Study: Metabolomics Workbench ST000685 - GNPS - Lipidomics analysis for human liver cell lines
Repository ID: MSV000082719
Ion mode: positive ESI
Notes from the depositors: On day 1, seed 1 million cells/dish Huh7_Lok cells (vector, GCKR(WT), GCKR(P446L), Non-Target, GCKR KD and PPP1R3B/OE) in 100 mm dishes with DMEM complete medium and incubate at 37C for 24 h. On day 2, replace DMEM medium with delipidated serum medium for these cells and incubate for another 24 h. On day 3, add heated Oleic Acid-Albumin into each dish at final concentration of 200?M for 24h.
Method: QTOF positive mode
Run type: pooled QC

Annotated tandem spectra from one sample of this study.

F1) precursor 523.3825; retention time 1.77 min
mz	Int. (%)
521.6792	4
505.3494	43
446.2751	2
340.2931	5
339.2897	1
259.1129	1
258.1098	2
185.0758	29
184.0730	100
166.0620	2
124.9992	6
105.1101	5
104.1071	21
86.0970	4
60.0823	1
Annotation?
Unknown.

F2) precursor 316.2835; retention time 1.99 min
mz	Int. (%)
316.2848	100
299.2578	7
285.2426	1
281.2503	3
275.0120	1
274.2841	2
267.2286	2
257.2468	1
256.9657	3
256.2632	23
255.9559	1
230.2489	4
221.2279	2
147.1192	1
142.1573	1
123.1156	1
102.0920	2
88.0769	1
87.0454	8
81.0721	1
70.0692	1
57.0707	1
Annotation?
Unknown.

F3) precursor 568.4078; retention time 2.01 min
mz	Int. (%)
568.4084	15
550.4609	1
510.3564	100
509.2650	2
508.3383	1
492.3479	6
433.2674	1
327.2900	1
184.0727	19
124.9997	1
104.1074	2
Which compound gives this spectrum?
No confident match or formula.

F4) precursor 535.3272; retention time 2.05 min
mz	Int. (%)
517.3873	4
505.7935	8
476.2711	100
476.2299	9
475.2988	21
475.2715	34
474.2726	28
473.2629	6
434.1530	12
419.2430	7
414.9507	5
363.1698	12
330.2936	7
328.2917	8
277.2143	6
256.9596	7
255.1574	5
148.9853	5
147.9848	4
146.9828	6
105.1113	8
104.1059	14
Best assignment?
No confident match or formula.

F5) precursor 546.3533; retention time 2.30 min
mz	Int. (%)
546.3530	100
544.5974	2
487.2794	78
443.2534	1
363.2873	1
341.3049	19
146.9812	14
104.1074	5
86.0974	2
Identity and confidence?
C26H54NO7P, seen as [M+Na]+: LPC 18:0.

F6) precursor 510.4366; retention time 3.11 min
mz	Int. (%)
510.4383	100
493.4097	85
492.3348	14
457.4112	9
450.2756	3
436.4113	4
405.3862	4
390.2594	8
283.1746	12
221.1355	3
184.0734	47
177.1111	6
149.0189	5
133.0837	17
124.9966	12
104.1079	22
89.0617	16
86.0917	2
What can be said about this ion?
No annotation.

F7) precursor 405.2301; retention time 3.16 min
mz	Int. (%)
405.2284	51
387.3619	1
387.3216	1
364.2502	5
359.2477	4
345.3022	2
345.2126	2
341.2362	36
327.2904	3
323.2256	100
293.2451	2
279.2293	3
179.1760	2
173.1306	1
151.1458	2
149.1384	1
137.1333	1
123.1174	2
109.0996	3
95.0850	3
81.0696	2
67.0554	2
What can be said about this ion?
No confident match or formula.

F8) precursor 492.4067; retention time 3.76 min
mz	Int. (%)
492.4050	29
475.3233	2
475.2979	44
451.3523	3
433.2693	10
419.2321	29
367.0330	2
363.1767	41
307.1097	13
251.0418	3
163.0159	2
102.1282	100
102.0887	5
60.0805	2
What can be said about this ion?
Unassigned.

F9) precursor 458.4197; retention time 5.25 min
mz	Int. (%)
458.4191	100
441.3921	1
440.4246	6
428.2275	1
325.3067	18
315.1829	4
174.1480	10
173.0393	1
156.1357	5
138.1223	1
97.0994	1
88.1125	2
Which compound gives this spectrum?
Not annotated.

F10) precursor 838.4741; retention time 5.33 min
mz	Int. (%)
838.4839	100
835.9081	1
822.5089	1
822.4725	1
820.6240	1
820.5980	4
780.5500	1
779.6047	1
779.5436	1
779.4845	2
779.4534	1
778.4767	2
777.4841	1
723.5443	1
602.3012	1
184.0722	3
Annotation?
Unassigned.

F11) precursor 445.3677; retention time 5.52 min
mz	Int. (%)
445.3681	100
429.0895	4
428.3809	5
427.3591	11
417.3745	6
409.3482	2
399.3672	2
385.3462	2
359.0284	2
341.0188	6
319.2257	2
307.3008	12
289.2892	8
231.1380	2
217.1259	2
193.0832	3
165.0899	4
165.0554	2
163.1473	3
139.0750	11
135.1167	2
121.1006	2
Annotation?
The ion is C29H49O3+. Confidence 0.98.
